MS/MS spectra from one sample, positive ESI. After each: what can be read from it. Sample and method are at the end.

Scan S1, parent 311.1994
#1 311.2003  100 precursor
#2 145.1011  64 C11H13+ (loss of C10H14O2)
#3 251.1780  63
#4 236.1558  55 C18H20+•
#5 195.1169  31 C15H15+ (loss of C6H12O2)
#6 93.0698  24 C7H9+
#7 107.0855  22 C8H11+
#8 81.0700  12 C6H9+
#9 252.1824  9
#10 133.1017  8 C10H13+ (loss of C11H14O2)
#11 209.1328  8 C16H17+ (loss of C5H10O2)
#12 95.0857  8 C7H11+
#13 157.1010  8 C12H13+ (loss of C9H14O2)
#14 251.9344  6
#15 265.8992  6
#16 223.9095  5
#17 220.7933  5
#18 84.0541  4
The ion is C21H27O2+. Retention time: 307 s.
Candidates, with the chance of each: 19% Methyl 7,15-dihydroxydehydroabietate, COC(=O)C1(C)CCCC2(C)c3ccc(C(C)(C)O)cc3C(O)CC12 as [M+H-2H2O]+; 17% COC(=O)C1(C)CCCC2(C)C1=CC(O)c1cc(C(C)C)ccc12 as [M+H-H2O]+; 64% other

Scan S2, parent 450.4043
#1 100.0756  100 C5H10NO+
#2 450.4058  91 precursor
#3 320.2941  16 C21H38NO+ (loss of C6H14N2O)
#4 334.3117  6 C22H40NO+ (loss of C5H12N2O)
#5 72.0812  5 C4H10N+
#6 157.0598  4
#7 94.8660  4
#8 433.3751  4
#9 106.0696  4
#10 133.1009  3
C27H52N3O2+; most likely C27H51N3O2 as [M+H]+. No structure assigned. Retention time: 355 s.
Candidates for C27H51N3O2 [M+H]+, with the chance of each: 14% CCCCCC=CCC=CCCCCCCCC(=O)NCCCCNCCCNC(C)=O (in silico); 86% other

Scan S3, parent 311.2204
#1 293.2107  100 C18H29O3+ (loss of H2O)
#2 275.2000  48 C18H27O2+ (loss of 2 H2O)
#3 81.0700  47 C6H9+
#4 95.0855  33 C7H11+
#5 109.1011  32 C8H13+
#6 93.0698  30 C7H9+
#7 121.1010  30 C9H13+ (loss of C9H18O4)
#8 67.0545  27 C5H7+
#9 209.1170  23 C12H17O3+ (loss of C6H14O)
#10 167.1068  22 C10H15O2+ (loss of C8H16O2)
#11 107.0856  20 C8H11+
#12 79.0544  19 C6H7+
#13 133.1014  18 C10H13+ (loss of C8H18O4)
#14 153.0910  18 C9H13O2+ (loss of C9H18O2)
#15 294.2141  17
#16 147.1166  16 C11H15+ (loss of C7H16O4)
#17 237.1120  16
#18 69.0702  15 C5H9+
#19 131.0859  15 C10H11+ (loss of C8H20O4)
#20 139.1114  12 C9H15O+ (loss of C9H16O3)
#21 119.0855  12 C9H11+ (loss of C9H20O4)
#22 265.2156  11 C17H29O2+ (loss of CH2O2)
The ion is C18H31O4+. Retention time: 312 s.

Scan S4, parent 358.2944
#1 295.2263  100 C18H31O3+ (loss of C2H9NO)
#2 111.9534  11
#3 153.8692  10
#4 140.9361  10
#5 105.0703  9 C8H9+
#6 75.0621  8
The ion is C20H40NO4+. Retention time: 359 s.

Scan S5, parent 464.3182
#1 75.0265  100 C3H7S+
#2 92.0528  28 C3H10NS+
#3 446.3079  10 C27H44NO2S+ (loss of H2O)
#4 337.2523  10 C24H33O+ (loss of C3H13NO2S)
#5 464.3195  8 precursor
#6 416.3156  6 C26H42NO3+ (loss of CH4S)
#7 355.2634  3
The ion is C27H46NO3S+. Class: Steroids and steroid derivatives. Retention time: 331 s.

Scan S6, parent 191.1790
#1 135.1168  100 C10H15+ (loss of C4H8)
#2 107.0856  26 C8H11+ (loss of C6H12)
#3 121.1011  26 C9H13+ (loss of C5H10)
#4 191.1793  25 precursor
#5 83.0858  16 C6H11+ (loss of C8H12)
#6 119.0856  13 C9H11+ (loss of C5H12)
#7 93.0699  12 C7H9+ (loss of C7H14)
#8 149.1326  10 C11H17+ (loss of C3H6)
#9 69.0702  7 C5H9+ (loss of C9H14)
#10 55.0547  7 C4H7+ (loss of C10H16)
#11 109.1010  7 C8H13+ (loss of C6H10)
#12 95.0854  4 C7H11+ (loss of C7H12)
#13 91.0543  4
#14 105.0700  4
#15 136.1204  3
The ion is C14H23+. Retention time: 330 s.

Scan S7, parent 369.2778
#1 369.2787  100 precursor
#2 159.1167  78 C12H15+
#3 105.0699  39 C8H9+
#4 133.1011  34 C10H13+
#5 161.1328  32 C12H17+
#6 145.1011  28 C11H13+
#7 147.1170  27 C11H15+
#8 173.1324  26 C13H17+ (loss of C12H20O2)
#9 115.0753  21 C6H11O2+
#10 81.0701  21 C6H9+
#11 213.1643  20 C16H21+ (loss of C9H16O2)
#12 131.0855  20 C10H11+
#13 135.1167  19 C10H15+
#14 107.0854  17 C8H11+
#15 95.0854  11 C7H11+
#16 119.0854  9 C9H11+
#17 149.1322  9 C11H17+
#18 121.1009  9 C9H13+
#19 91.0544  8 C7H7+
#20 319.2418  8 C24H31+ (loss of CH6O2)
#21 185.1332  7 C14H17+ (loss of C11H20O2)
#22 175.1478  7 C13H19+ (loss of C12H18O2)
The ion is C25H37O2+. Class: Steroids and steroid derivatives. Retention time: 376 s.

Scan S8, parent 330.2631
#1 76.0395  100 C2H6NO2+
#2 121.1012  15 C9H13+
#3 69.0702  12 C5H9+
#4 95.0854  11 C7H11+
#5 312.2531  11 C18H34NO3+ (loss of H2O)
#6 90.9766  10
#7 83.0853  9 C6H11+
#8 97.1012  6 C7H13+
#9 81.0701  5 C6H9+
#10 111.1167  5 C8H15+
#11 67.0547  5 C5H7+
#12 219.2113  4 C16H27+ (loss of C2H9NO4)
#13 135.1165  4 C10H15+ (loss of C8H21NO4)
#14 123.1169  4 C9H15+
#15 93.0699  4 C7H9+
#16 107.0857  3 C8H11+
#17 149.1328  3 C11H17+ (loss of C7H19NO4)
#18 57.0703  3 C4H9+
[M+H]+, C18H35NO4, CCCCCCCCCCCCCC(O)CC(=O)NCC(=O)O, 3-hydroxyhexadecanoyl glycine [level 2] Chain, branch and double-bond positions are not determined. Retention time: 391 s.

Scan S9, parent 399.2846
#1 145.0607  100 C5H9N2O3+
#2 359.1596  32
#3 116.0342  20 C4H6NO3+
#4 399.2845  14 precursor
#5 381.2765  11 C21H37N2O4+ (loss of H2O)
#6 64.9778  4
#7 295.1903  4
#8 95.0855  3
#9 262.9193  3
#10 301.0345  3
The ion is C21H39N2O5+. This ion alone may not settle the call. Retention time: 363 s.

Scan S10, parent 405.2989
#1 369.2789  100 C25H37O2+ (loss of 2 H2O)
#2 159.1168  78 C12H15+
#3 387.2895  56 C25H39O3+ (loss of H2O)
#4 105.0699  45 C8H9+
#5 161.1325  38 C12H17+
#6 133.1008  37 C10H13+
#7 337.2518  28
#8 147.1167  27 C11H15+
#9 81.0700  26 C6H9+
#10 173.1321  24 C13H17+
#11 145.1011  23 C11H13+
#12 115.0755  23 C6H11O2+
#13 199.1479  22 C15H19+
#14 319.2414  18 C24H31+ (loss of CH10O4)
#15 119.0856  17 C9H11+
#16 131.0854  17 C10H11+
#17 95.0853  17 C7H11+
#18 107.0855  16 C8H11+
#19 355.2620  16
#20 213.1641  16 C16H21+ (loss of C9H20O4)
#21 185.1323  15 C14H17+
#22 121.1011  13 C9H13+
[M+H]+ of C25H40O4; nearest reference C(CC(C)C1CCC2C3CC(=O)C4CC(O)CCC4(C)C3CCC12C)C(=O)OC, or a close isomer. Class: Steroids and steroid derivatives. Retention time: 376 s.

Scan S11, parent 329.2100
#1 269.1898  100 C19H25O+ (loss of C2H4O2)
#2 311.2001  79 C21H27O2+ (loss of H2O)
#3 329.2103  28 precursor
#4 251.1791  28 C19H23+ (loss of C2H6O3)
#5 211.1481  19 C16H19+ (loss of C5H10O3)
#6 270.1935  12
#7 59.0496  8 C3H7O+
#8 169.1013  7 C13H13+ (loss of C8H16O3)
#9 145.1016  7 C11H13+ (loss of C10H16O3)
#10 195.1166  6 C15H15+ (loss of C6H14O3)
#11 312.2044  5
#12 157.1006  4 C12H13+ (loss of C9H16O3)
#13 213.1292  4
#14 283.1683  4
#15 201.0887  4
#16 257.7368  4
#17 107.0857  4
#18 70.9354  4
#19 252.1843  3
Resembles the [M+H-H2O]+ spectrum of 9-hydroxy-7-(2-hydroxypropan-2-yl)-1,4a-dimethyl-2,3,4,9,10,10a-hexahydrophenanthrene-1-carboxylic acid (CC(C)(O)c1ccc2c(c1)C(O)CC1C(C)(C(=O)O)CCCC21C, m/z 315.1955); the precursor differs by +CH2. That gives C21H29O3+. Reads as one more CH2 (methylated form or homolog). The link is tentative. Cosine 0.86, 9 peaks. Retention time: 306 s.

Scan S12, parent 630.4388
#1 131.0703  100 C6H11O3+
#2 59.0495  85 C3H7O+
#3 103.0755  19 C5H11O2+
#4 117.0909  12 C6H13O2+
#5 507.5320  3
#6 189.1129  3
#7 530.7010  3
C30H64NO12+; most likely C30H60O12 as [M+NH4]+. No structure assigned. Retention time: 317 s.
Candidates for C30H60O12 [M+NH4]+, with the chance of each: 11% CC(O)COC(C)COC(C)COC(C)COC(C)COC(C)COC(C)COC(C)COC(C)COC(C)C(=O)O (in silico); 4% CC(O)COC(C)COC(C)COC(C)COC(C)COC(C)COC(C)COC(C)COC(C)COCCC(=O)O; 85% other

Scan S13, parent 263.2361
#1 263.2366  100 precursor
#2 95.0855  64 C7H11+ (loss of C11H20O)
#3 81.0700  53 C6H9+ (loss of C12H22O)
#4 245.2260  43 C18H29+ (loss of H2O)
#5 109.1012  40 C8H13+ (loss of C10H18O)
#6 67.0546  32 C5H7+ (loss of C13H24O)
#7 121.1011  30 C9H13+ (loss of C9H18O)
#8 149.1325  25 C11H17+ (loss of C7H14O)
#9 135.1168  24 C10H15+ (loss of C8H16O)
#10 107.0855  20 C8H11+ (loss of C10H20O)
#11 93.0699  19 C7H9+ (loss of C11H22O)
#12 133.1013  18 C10H13+ (loss of C8H18O)
#13 123.1169  17 C9H15+ (loss of C9H16O)
#14 83.0856  11 C6H11+ (loss of C12H20O)
#15 161.1324  10 C12H17+ (loss of C6H14O)
#16 147.1162  9 C11H15+ (loss of C7H16O)
#17 163.1481  9 C12H19+ (loss of C6H12O)
#18 119.0855  8 C9H11+ (loss of C9H20O)
#19 79.0546  7 C6H7+ (loss of C12H24O)
#20 175.1482  6 C13H19+ (loss of C5H12O)
#21 57.0702  6 C4H9+
#22 69.0701  6 C5H9+ (loss of C13H22O)
The ion is C18H31O+. Class: Fatty Acyls. Retention time: 311 s.

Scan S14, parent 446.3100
#1 75.0265  100 C3H7S+
#2 92.0529  32 C3H10NS+
#3 446.3096  17 precursor
#4 428.2998  15 C27H42NOS+ (loss of H2O)
#5 337.2544  15 C21H37OS+ (loss of C6H7NO)
#6 319.2433  13 C24H31+ (loss of C3H13NO2S)
#7 174.0954  8 C8H16NOS+
#8 159.1171  7 C12H15+
#9 95.0857  7 C7H11+
#10 161.1331  7 C12H17+
#11 133.1019  6 C10H13+
#12 429.3003  6
#13 81.0704  6 C6H9+
#14 147.1174  5 C11H15+
#15 119.0859  5 C9H11+
#16 213.1657  5
#17 209.1322  5 C16H17+
#18 171.1171  5 C13H15+
#19 109.1008  4 C8H13+
#20 121.1015  4 C9H13+
#21 107.0852  4 C8H11+
#22 211.1485  4
Tentative composition C27H44NO2S+. Retention time: 305 s.
Candidates, with the chance of each: 17% CSCCNC(=O)CCC(C)C1CCC2C3C(O)C(O)C4CC(O)CCC4(C)C3CCC12C as [M+H-2H2O]+; 6% CSCCNC(=O)CCC(C)C1CCC2C3C(O)CC4CC(=O)CCC4(C)C3CCC12C as [M+H-H2O]+ (in silico); 77% other

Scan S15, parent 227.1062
#1 227.1067  100 precursor
#2 117.0698  37 C9H9+ (loss of C6H6O2)
#3 149.0597  32 C9H9O2+ (loss of C6H6)
#4 91.0541  25 C7H7+ (loss of C8H8O2)
#5 90.9766  20
#6 121.0648  19 C8H9O+ (loss of C7H6O)
#7 167.0855  12 C13H11+ (loss of C2H4O2)
#8 143.0857  10 C11H11+ (loss of C4H4O2)
#9 129.0697  9 C10H9+ (loss of C5H6O2)
#10 195.0804  8 C14H11O+ (loss of CH4O)
#11 123.0440  6 C7H7O2+ (loss of C8H8)
#12 212.0835  6 C14H12O2+•
#13 103.0543  6 C8H7+ (loss of C7H8O2)
#14 135.0442  6 C8H7O2+ (loss of C7H8)
#15 131.0857  5 C10H11+ (loss of C5H4O2)
#16 105.0698  5 C8H9+ (loss of C7H6O2)
#17 194.0718  5 C14H10O+•
#18 97.0284  5 C5H5O2+ (loss of C10H10)
#19 126.0547  4
#20 115.0542  4 C9H7+ (loss of C6H8O2)
#21 107.0490  4 C7H7O+ (loss of C8H8O)
#22 209.0958  3 C15H13O+ (loss of H2O)
The ion is C15H15O2+. Retention time: 332 s.

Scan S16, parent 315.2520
#1 279.2314  100 C18H31O2+ (loss of 2 H2O)
#2 95.0854  55 C7H11+
#3 81.0700  51 C6H9+
#4 261.2211  36 C18H29O+ (loss of 3 H2O)
#5 109.1010  31 C8H13+
#6 67.0545  25 C5H7+
#7 123.1166  22 C9H15+ (loss of C9H20O4)
#8 121.1010  22 C9H13+ (loss of C9H22O4)
#9 69.0702  17 C5H9+
#10 93.0699  17 C7H9+
#11 269.1900  14
#12 107.0855  13 C8H11+
#13 297.2420  13 C18H33O3+ (loss of H2O)
#14 133.1013  12 C10H13+ (loss of C8H22O4)
#15 161.1325  12 C12H17+ (loss of C6H18O4)
#16 135.1168  11 C10H15+ (loss of C8H20O4)
#17 243.2105  10 C18H27+ (loss of H8O4)
#18 79.0544  10 C6H7+
#19 147.1169  10 C11H15+ (loss of C7H20O4)
#20 97.1011  9 C7H13+
#21 280.2349  9
#22 139.1117  7 C9H15O+ (loss of C9H20O3)
The ion is C18H35O4+. Retention time: 320 s.

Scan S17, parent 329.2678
#1 279.2314  100 C18H31O2+ (loss of CH6O2)
#2 95.0855  43 C7H11+
#3 81.0700  39 C6H9+
#4 261.2210  37
#5 109.1011  27 C8H13+
#6 67.0545  21 C5H7+
#7 121.1011  20 C9H13+
#8 123.1167  18 C9H15+
#9 93.0699  13 C7H9+
#10 69.0702  12 C5H9+
#11 135.1167  12 C10H15+ (loss of C9H22O4)
#12 297.2417  11 C18H33O3+ (loss of CH4O)
#13 243.2105  11
#14 107.0855  10 C8H11+
#15 137.1324  9 C10H17+ (loss of C9H20O4)
#16 149.1324  8 C11H17+ (loss of C8H20O4)
#17 280.2354  8
#18 147.1167  8 C11H15+ (loss of C8H22O4)
#19 161.1324  7 C12H17+ (loss of C7H20O4)
#20 133.1011  7 C10H13+ (loss of C9H24O4)
#21 139.1117  7 C9H15O+ (loss of C10H22O3)
#22 97.1012  6 C7H13+
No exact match. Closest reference: FA 18:1;O methyl ester ([M+H-H2O]+ 295.2632), shifted by +34.0055 (+H2O2). That gives C19H37O4+. Treat the relationship as a lead only. Retention time: 374 s.

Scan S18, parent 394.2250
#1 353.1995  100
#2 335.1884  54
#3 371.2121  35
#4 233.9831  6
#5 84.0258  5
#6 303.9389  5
Unassigned. Retention time: 341 s.

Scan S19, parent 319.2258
#1 273.2208  100 C19H29O+ (loss of CH2O2)
#2 319.2260  55 precursor
#3 255.2102  54 C19H27+ (loss of CH2O2 + H2O)
#4 151.1116  25 C10H15O+ (loss of C10H16O2)
#5 301.2150  23 C20H29O2+ (loss of H2O)
#6 123.1172  14 C9H15+ (loss of C11H16O3)
#7 109.1017  13 C8H13+
#8 147.1172  12 C11H15+ (loss of C9H16O3)
#9 274.2258  12
#10 199.1486  12 C15H19+ (loss of C5H12O3)
#11 163.1121  11 C11H15O+ (loss of C9H16O2)
#12 245.2287  10
#13 69.0704  9
#14 133.1013  5 C10H13+ (loss of C10H18O3)
#15 149.0968  5 C10H13O+ (loss of C10H18O2)
#16 273.1918  5
#17 95.0859  4 C7H11+
#18 107.0860  4 C8H11+
#19 93.0701  4 C7H9+
#20 273.2492  4
#21 263.1646  4 C16H23O3+ (loss of C4H8)
#22 173.1326  4 C13H17+ (loss of C7H14O3)
Level 3: related to the [M+H-H2O]+ ion of 7-hydroxy-1,4a-dimethyl-9-oxo-7-propan-2-yl-2,3,4,4b,5,6,10,10a-octahydrophenanthrene-1-carboxylic acid, CC(C)C1(O)C=C2C(=O)CC3C(C)(C(=O)O)CCCC3(C)C2CC1, with +H2 (+2.0157 Da). That gives C20H31O3+. Suggests two more hydrogens (a reduced form). Treat the relationship as a lead only. Retention time: 304 s.

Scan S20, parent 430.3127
#1 75.0265  100 C3H7S+
#2 430.3136  34 precursor
#3 92.0528  29 C3H10NS+
#4 161.1325  13 C12H17+
#5 81.0699  12 C6H9+
#6 339.2679  11 C24H35O+ (loss of C3H9NS)
#7 174.0945  10 C8H16NOS+
#8 201.1634  10 C15H21+
#9 175.1479  9 C13H19+
#10 215.1794  8 C16H23+
#11 321.2570  8 C24H33+ (loss of C3H11NOS)
#12 147.1171  7 C11H15+
#13 95.0854  7 C7H11+
#14 135.1167  7 C10H15+
#15 159.1171  6 C12H15+
#16 133.1016  6 C10H13+
#17 382.3096  6 C26H40NO+ (loss of CH4S)
#18 107.0855  5 C8H11+
#19 149.1326  5 C11H17+
#20 121.1011  5 C9H13+
#21 177.1274  5 C12H17O+
#22 173.1325  5 C13H17+
Tentative composition C27H44NOS+. Retention time: 319 s.

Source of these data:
Species: Rattus norvegicus
Instrument: Q Exactive
Preparation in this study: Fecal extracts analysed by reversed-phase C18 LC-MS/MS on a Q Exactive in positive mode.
Treatment: prebiotic diet
Material: feces
Dataset: ONR Primary - Rat - fecal
Keywords: ONR, Stool, metabolomics, sleep, GNPS
MassIVE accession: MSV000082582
